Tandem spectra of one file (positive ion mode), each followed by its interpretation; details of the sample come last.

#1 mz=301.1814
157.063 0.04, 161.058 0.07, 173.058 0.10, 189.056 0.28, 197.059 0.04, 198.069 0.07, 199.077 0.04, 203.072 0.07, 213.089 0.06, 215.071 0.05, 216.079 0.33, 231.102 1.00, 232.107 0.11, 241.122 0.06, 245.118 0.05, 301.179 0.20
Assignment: Composition C19H25O3+; not identified further. Retention 3.5 min.

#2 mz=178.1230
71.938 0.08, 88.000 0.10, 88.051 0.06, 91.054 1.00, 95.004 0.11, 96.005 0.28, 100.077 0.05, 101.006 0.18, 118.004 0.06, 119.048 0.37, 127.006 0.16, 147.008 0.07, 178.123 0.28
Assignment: Composition C11H16NO+; not identified further. Retention 4.2 min.

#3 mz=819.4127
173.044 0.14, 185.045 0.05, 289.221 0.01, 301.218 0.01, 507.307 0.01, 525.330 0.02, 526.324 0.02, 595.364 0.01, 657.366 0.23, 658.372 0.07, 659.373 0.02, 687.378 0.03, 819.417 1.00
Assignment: Likely formula C41H64O15 ([M+Na]+, ion C41H64NaO15+). Retention 2.9 min.

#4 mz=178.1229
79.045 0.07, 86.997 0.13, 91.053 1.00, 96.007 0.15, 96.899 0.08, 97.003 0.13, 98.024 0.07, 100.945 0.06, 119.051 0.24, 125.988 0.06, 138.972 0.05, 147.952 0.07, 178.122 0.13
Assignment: Composition C11H16NO+; not identified further. Retention 4.3 min.

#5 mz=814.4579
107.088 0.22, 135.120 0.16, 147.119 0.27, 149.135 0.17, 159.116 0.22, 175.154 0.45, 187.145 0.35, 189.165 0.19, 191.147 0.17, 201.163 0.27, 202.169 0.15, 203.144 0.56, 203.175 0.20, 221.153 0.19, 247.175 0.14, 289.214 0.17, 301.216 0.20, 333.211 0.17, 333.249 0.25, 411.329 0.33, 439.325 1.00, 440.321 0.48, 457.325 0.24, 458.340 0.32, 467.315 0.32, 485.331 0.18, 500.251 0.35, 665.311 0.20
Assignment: Composition C41H68NO15+; not identified further. Retention 2.9 min.

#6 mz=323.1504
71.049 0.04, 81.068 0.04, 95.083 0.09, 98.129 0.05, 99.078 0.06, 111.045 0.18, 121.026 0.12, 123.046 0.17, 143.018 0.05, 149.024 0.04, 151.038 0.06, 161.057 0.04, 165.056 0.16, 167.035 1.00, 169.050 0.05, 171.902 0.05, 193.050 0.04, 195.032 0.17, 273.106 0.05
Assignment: Likely formula C17H22O6 ([M+H]+, ion C17H23O6+). Retention 2.8 min.
Ranked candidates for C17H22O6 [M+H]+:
  COC1CCCC(C)OC(=O)Cc2cc(O)cc(O)c2C(=O)C1: 19%
  other: 81%

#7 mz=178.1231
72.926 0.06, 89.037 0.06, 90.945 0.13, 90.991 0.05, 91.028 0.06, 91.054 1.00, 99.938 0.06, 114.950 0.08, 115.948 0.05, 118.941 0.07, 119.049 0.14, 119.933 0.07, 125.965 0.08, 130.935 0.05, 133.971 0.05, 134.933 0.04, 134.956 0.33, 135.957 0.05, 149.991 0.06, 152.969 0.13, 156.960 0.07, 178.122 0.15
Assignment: Composition C11H16NO+; not identified further. Retention 7.8 min.

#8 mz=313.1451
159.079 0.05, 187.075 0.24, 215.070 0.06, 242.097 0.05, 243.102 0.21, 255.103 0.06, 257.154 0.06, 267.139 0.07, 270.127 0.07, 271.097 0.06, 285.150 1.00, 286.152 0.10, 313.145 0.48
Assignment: Composition C19H21O4+; not identified further. Retention 3.3 min.

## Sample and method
Acquired on: Maxis II HD Bruker q-TOF
Preparation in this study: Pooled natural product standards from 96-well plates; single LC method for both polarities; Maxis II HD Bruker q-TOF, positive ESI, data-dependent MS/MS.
This injection: run type: standard
Study: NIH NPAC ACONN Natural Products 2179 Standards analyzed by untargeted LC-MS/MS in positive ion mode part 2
